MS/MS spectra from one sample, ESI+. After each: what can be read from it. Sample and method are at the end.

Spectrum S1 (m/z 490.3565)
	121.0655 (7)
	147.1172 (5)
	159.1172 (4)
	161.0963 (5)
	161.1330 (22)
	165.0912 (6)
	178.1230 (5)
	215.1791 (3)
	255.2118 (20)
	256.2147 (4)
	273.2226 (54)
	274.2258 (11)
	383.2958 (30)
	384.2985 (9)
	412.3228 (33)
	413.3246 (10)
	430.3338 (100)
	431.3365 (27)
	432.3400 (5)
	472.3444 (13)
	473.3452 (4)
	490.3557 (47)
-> Main product ions: 430.3338 C27H44NO3+, 273.2226 C19H29O+. Likely formula C29H47NO5 ([M+H]+, ion C29H48NO5+). Confidence 0.94. Eluted at 370 s.
Ranked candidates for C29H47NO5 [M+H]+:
15% CC(=O)OC1CC(CO)CNC12OC1CC3C4CCC5CC(O)CCC5(C)C4CCC3(C)C1C2C (in silico)
3% CC(=O)OC1CCC2(C)C(CCC3C2CCC2(C)C3CC3OC4(NCC(CO)CC4O)C(C)C32)C1 (in silico)
82% not listed

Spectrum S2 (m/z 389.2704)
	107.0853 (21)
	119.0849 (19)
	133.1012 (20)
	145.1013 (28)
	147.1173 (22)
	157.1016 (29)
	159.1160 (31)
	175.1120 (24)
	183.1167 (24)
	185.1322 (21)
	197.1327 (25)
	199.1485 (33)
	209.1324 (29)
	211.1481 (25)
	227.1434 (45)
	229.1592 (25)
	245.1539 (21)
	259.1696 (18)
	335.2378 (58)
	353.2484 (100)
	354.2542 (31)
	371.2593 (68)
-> The ion is C24H37O4+. Class: Steroids and steroid derivatives. Confidence 1.00. Eluted at 370 s.

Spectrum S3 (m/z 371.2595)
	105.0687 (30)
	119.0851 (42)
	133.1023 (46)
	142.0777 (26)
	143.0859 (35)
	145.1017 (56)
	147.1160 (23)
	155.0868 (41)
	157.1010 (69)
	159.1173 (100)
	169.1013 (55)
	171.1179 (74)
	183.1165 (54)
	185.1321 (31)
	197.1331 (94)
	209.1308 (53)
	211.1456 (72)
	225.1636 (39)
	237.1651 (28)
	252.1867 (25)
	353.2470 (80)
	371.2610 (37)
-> Assigned ions: 197.1331 C15H17+, 159.1173 C12H15+. The ion is C24H35O3+. Confidence 1.00. Eluted at 371 s.

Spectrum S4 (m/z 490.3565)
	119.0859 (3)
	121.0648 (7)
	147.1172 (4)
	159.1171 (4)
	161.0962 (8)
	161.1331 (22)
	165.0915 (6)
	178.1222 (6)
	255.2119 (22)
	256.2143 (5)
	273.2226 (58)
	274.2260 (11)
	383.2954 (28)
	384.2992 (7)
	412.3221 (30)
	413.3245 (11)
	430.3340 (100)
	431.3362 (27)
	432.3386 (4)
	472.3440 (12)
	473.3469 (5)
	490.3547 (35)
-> Main product ions: 430.3340 C27H44NO3+, 412.3221 C27H42NO2+, 383.2954 C26H39O2+, 273.2226 C19H29O+, 255.2119 C19H27+, 161.1331 C12H17+. Likely formula C29H47NO5 ([M+H]+, ion C29H48NO5+). Confidence 0.94. Eluted at 372 s.
Ranked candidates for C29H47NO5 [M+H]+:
15% CC(=O)OC1CC(CO)CNC12OC1CC3C4CCC5CC(O)CCC5(C)C4CCC3(C)C1C2C (in silico)
3% CC(=O)OC1CCC2(C)C(CCC3C2CCC2(C)C3CC3OC4(NCC(CO)CC4O)C(C)C32)C1 (in silico)
82% not listed

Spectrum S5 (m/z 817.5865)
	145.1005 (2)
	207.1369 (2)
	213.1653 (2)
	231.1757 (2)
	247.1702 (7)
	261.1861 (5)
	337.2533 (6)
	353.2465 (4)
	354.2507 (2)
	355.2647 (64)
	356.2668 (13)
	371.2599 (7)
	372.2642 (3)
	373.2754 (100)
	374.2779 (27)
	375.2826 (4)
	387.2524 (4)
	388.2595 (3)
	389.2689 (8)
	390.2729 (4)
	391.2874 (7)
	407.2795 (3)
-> Peaks explained: 389.2689 C24H37O4+, 373.2754 C24H37O3+, 355.2647 C24H35O2+, 247.1702 C16H23O2+. The ion is C48H81O10+. Confidence 1.00. Eluted at 373 s.
Ranked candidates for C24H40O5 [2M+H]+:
30% cholic acid, CC(CCC(=O)O)C1CCC2C3C(O)CC4CC(O)CCC4(C)C3CC(O)C12C
70% not listed

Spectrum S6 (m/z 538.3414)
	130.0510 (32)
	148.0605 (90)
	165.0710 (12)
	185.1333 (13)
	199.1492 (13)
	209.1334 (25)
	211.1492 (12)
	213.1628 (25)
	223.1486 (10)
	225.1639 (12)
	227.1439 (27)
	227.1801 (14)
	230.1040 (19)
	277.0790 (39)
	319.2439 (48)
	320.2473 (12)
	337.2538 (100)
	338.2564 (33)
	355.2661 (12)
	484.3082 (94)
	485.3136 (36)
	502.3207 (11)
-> Fragment formulas: 484.3082 C29H42NO5+, 227.1439 C16H19O+, 213.1628 C16H21+, 209.1334 C16H17+, 148.0605 C5H10NO4+, 130.0510 C5H8NO3+. C29H47NO8, seen as [M+H]+. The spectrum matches Glu-CA, CC(CCC(=O)NC(CCC(=O)O)C(=O)O)C1CCC2C3C(O)CC4CC(O)CCC4(C)C3CC(O)C12C (MSI level 2). Eluted at 380 s.

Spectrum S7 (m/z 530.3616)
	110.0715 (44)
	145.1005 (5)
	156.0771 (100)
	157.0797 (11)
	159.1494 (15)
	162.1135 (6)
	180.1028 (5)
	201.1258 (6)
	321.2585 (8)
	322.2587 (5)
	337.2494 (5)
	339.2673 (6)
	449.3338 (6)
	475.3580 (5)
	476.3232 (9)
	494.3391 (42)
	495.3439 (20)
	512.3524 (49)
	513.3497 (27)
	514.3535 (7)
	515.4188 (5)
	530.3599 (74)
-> Assigned ions: 512.3524 C30H46N3O4+, 494.3391 C30H44N3O3+, 322.2587 C16H36NO5+, 321.2585 C24H33+, 156.0771 C6H10N3O2+, 110.0715 C5H8N3+. Tentative: His-DCA (C30H47N3O5, [M+H]+), c1(CC(NC(=O)CCC(C)C2CCC3C4CCC5CC(O)CCC5(C)C4CC(O)C23C)C(=O)O)c[nH]cn1, or a close isomer. Ambiguous: His-CDCA (CC(CCC(=O)NC(Cc1c[nH]cn1)C(=O)O)C1CCC2C3C(O)CC4CC(O)CCC4(C)C3CCC12C) fits too. Eluted at 380 s.

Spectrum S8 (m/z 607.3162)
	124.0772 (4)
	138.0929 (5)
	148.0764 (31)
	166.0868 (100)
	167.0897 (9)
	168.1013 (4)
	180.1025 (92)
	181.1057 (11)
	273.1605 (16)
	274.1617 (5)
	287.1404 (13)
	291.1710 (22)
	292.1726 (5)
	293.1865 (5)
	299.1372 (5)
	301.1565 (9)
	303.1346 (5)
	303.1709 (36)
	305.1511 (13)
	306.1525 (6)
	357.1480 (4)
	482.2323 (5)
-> Assigned ions: 180.1025 C10H14NO2+, 166.0868 C9H12NO2+. Likely formula C33H42N4O7 ([M+H]+, ion C33H43N4O7+). Class: Tetrapyrroles and derivatives. Confidence 0.94. Eluted at 381 s.

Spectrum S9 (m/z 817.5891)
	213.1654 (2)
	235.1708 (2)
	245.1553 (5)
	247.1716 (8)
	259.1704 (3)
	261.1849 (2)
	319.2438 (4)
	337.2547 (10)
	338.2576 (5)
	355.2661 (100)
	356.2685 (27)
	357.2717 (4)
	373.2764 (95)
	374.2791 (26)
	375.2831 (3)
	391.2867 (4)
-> Peaks explained: 373.2764 C24H37O3+, 355.2661 C24H35O2+. The ion is C48H81O10+. Confidence 1.00. Eluted at 387 s.
Ranked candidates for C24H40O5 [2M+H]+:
30% cholic acid, CC(CCC(=O)O)C1CCC2C3C(O)CC4CC(O)CCC4(C)C3CC(O)C12C
70% not listed

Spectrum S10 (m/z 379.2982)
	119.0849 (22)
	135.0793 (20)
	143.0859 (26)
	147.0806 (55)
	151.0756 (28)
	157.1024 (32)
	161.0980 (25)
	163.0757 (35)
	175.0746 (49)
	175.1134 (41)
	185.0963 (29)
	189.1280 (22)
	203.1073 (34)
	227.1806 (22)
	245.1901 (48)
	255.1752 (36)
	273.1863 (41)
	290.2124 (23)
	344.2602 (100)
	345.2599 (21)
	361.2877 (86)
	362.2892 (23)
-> Fragments: 361.2877 C22H37N2O2+, 344.2602 C22H34NO2+, 175.0746 C11H11O2+, 147.0806 C10H11O+. Best ion formula, uncertain: C22H39N2O3+. Confidence 0.54. Eluted at 387 s.

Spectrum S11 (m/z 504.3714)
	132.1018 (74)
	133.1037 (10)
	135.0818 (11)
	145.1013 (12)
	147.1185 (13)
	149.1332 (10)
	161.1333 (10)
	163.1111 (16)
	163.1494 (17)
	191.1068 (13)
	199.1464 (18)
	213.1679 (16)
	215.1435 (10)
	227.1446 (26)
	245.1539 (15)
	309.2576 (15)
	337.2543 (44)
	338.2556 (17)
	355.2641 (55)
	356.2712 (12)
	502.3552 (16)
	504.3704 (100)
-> Fragment formulas: 355.2641 C24H35O2+, 227.1446 C16H19O+, 163.1494 C12H19+, 132.1018 C6H14NO2+. Likely formula C30H49NO5 ([M+H]+, ion C30H50NO5+). Confidence 0.91. Eluted at 388 s.
Ranked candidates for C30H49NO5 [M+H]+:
10% CC(C)CC(NC(=O)CCC(C)C1CCC2C3CCC4CC(O)CCC4(C)C3CC(=O)C12C)C(=O)O (in silico)
9% CCC(C)C(NC(=O)CCC(C)C1CCC2C3CCC4CC(O)CCC4(C)C3CC(=O)C12C)C(=O)O (in silico)
81% not listed

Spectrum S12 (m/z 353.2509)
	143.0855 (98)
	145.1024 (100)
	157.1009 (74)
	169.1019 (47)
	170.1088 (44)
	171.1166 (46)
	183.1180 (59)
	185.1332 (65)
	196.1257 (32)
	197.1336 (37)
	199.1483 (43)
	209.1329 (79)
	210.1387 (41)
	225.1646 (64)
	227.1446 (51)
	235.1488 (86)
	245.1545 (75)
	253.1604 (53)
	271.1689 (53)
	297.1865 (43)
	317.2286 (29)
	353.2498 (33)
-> Assigned ions: 235.1488 C18H19+, 209.1329 C16H17+, 145.1024 C11H13+, 143.0855 C11H11+. The ion is C24H33O2+. Confidence 1.00. Eluted at 394 s.

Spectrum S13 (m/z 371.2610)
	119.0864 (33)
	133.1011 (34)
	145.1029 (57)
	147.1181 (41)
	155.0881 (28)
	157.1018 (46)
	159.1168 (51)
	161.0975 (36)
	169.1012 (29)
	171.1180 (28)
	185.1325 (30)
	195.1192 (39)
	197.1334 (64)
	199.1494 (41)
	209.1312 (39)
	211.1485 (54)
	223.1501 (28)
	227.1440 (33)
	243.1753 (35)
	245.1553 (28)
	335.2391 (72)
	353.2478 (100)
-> Assigned ions: 353.2478 C24H33O2+, 335.2391 C24H31O+, 211.1485 C16H19+, 197.1334 C15H17+, 159.1168 C12H15+, 145.1029 C11H13+. Best ion formula, uncertain: C24H35O3+. Possibly formed in the source. Confidence 0.71. Eluted at 394 s.

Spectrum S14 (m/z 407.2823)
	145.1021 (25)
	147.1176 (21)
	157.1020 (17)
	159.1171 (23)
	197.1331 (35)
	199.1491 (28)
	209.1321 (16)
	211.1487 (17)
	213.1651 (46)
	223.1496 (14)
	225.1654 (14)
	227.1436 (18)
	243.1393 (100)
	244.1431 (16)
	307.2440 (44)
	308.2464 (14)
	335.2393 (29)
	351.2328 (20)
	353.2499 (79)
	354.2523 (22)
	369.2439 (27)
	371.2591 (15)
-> Formula C24H38O5, ion [M+H]+. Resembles 3-alpha-7-beta-12-keto (CC(CCC(=O)O)C1CCC2C3C(O)CC4CC(O)CCC4(C)C3CC(=O)C12C) but not peak for peak; possibly an isomer. Eluted at 395 s.

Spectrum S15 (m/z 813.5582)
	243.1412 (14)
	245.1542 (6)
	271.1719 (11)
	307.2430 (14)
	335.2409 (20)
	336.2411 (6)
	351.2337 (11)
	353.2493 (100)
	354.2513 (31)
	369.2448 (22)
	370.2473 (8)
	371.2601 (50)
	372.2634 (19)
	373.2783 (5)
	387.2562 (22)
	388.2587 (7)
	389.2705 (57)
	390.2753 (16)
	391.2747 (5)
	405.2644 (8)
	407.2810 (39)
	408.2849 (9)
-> Main product ions: 389.2705 C24H37O4+, 353.2493 C24H33O2+. The ion is C48H77O10+. Confidence 1.00. Eluted at 396 s.

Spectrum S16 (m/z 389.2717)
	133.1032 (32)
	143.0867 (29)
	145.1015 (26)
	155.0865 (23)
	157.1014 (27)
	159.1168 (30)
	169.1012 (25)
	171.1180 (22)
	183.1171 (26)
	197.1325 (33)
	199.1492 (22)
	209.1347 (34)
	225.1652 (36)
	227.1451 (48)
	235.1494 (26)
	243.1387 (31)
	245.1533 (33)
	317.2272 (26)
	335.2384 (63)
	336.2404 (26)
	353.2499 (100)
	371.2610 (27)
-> Main product ions: 353.2499 C24H33O2+, 335.2384 C24H31O+. The ion is C24H37O4+. Confidence 1.00. Eluted at 397 s.

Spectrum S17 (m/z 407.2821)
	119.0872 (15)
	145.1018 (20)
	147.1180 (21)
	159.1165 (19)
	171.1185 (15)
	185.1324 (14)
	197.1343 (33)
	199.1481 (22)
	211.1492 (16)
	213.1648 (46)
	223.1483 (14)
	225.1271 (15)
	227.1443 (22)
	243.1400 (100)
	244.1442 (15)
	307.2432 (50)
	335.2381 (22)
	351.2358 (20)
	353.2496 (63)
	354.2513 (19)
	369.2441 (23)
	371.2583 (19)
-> Assigned ions: 353.2496 C24H33O2+, 307.2432 C23H31+. C24H38O5, [M+H]+: 3-alpha-7-beta-12-keto or an isomer (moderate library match). CC(CCC(=O)O)C1CCC2C3C(O)CC4CC(O)CCC4(C)C3CC(=O)C12C. Eluted at 398 s.

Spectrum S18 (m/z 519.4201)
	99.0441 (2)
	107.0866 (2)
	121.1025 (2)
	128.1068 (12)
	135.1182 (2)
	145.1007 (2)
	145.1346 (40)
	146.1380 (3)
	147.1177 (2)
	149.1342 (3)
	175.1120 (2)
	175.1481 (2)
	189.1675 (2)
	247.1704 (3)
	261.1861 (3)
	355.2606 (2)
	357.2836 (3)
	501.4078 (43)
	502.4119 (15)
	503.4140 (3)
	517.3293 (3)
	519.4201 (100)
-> Neutral losses: H2O (water) to 501.4078. Level 3: C31H54N2O4 | [M+H]+ | CC(=O)NCCCCCNC1CCC2(C)C(C1)CC(O)C1C2CCC2(C)C(C(C)CCC(=O)O)CCC12 or isomer. Eluted at 407 s.

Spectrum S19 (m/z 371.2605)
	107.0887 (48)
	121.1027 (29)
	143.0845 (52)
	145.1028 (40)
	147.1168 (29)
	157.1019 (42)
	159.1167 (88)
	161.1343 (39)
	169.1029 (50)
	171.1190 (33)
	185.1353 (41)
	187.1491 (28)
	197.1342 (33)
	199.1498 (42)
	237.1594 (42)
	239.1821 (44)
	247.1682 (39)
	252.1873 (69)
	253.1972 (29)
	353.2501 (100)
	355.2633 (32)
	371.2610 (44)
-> Fragment formulas: 353.2501 C24H33O2+, 169.1029 C13H13+, 159.1167 C12H15+. Level 3: related to the [M+H-H2O]+ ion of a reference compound, CC(C=CC(=O)O)C1CCC2C3C(O)CC4CC(O)CCC4(C)C3CCC12C, with -H2 (-2.0157 Da). That gives C24H35O3+. Treat the relationship as a lead only. Eluted at 407 s.

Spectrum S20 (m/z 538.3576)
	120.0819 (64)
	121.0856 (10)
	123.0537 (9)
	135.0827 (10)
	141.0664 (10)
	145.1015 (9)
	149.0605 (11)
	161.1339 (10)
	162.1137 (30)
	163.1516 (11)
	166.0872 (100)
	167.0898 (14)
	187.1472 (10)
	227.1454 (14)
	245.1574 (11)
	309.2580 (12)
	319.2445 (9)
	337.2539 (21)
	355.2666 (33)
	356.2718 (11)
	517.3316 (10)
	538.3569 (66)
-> Assigned ions: 166.0872 C9H12NO2+, 120.0819 C8H10N+. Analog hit: Phe-DCA | CC(CCC(=O)NC(Cc1ccccc1)C(=O)O)C1CCC2C3CCC4CC(O)CCC4(C)C3CC(O)C12C | [M+H-H2O]+ | delta +15.9949 | +O. That gives C33H48NO5+. The link is tentative. Eluted at 411 s.

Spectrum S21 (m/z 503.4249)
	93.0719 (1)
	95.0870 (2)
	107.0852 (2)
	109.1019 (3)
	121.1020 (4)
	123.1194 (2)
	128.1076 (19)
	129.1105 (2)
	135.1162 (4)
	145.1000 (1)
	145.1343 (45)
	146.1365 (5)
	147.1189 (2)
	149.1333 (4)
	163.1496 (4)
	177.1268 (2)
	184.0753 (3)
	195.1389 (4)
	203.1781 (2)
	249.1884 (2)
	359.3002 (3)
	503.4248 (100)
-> Assigned ions: 163.1496 C12H19+, 145.1343 C7H17N2O+, 128.1076 C7H14NO+. Likely formula C31H54N2O3 ([M+H]+, ion C31H55N2O3+). Class: Steroids and steroid derivatives. Confidence 0.95. Eluted at 416 s.
Ranked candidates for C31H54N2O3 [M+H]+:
30% CC(=O)NCCCCCNC1CCC2(C)C(CCC3C2CCC2(C)C(C(C)CCC(=O)O)CCC32)C1
70% not listed

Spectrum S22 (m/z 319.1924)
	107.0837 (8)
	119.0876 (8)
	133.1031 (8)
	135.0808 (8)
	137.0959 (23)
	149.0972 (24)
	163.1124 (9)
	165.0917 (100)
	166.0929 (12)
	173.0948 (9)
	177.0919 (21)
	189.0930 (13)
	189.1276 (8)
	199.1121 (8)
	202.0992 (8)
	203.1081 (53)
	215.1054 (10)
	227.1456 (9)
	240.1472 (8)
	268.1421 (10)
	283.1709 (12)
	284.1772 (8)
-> Main product ions: 203.1081 C13H15O2+, 165.0917 C10H13O2+, 149.0972 C10H13O+, 137.0959 C9H13O+. Likely formula C19H26O4 ([M+H]+, ion C19H27O4+). Confidence 0.91. Eluted at 422 s.

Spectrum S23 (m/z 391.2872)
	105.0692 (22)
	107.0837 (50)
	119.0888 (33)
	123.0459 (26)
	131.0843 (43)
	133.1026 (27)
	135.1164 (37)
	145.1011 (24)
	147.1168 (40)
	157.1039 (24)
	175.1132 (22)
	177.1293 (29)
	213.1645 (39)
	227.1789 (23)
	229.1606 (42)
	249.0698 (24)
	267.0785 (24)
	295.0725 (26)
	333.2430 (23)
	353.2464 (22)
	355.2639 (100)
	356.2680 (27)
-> The ion is C24H39O4+. Class: Steroids and steroid derivatives. Confidence 0.99. Eluted at 428 s.

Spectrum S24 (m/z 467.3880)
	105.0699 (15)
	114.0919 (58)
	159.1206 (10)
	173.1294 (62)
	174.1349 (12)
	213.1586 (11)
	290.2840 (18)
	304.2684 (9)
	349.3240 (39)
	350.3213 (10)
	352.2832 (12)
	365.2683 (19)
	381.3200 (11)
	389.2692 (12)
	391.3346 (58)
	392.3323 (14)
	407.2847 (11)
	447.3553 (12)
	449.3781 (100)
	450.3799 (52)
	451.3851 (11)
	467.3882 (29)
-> Fragments: 449.3781 C27H49N2O3+, 391.3346 C24H43N2O2+, 173.1294 C8H17N2O2+, 114.0919 C6H12NO+. Level 4: C27H50N2O4 | [M+H]+. Eluted at 437 s.

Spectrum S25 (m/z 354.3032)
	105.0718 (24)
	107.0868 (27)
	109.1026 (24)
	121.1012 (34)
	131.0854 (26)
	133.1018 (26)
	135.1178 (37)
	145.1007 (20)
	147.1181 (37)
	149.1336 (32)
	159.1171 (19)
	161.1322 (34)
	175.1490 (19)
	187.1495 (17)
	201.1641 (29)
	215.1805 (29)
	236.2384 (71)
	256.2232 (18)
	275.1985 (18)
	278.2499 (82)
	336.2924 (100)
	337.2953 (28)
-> Fragment formulas: 336.2924 C21H38NO2+, 278.2499 C18H32NO+, 236.2384 C16H30N+, 147.1181 C11H15+. The ion is C21H40NO3+. Confidence 0.99. Eluted at 442 s.

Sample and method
Organisms in the study include: Homo sapiens, Rattus norvegicus
Instrument: maXis
Preparation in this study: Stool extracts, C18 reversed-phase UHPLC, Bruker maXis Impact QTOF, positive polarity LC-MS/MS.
Material: stool
Method: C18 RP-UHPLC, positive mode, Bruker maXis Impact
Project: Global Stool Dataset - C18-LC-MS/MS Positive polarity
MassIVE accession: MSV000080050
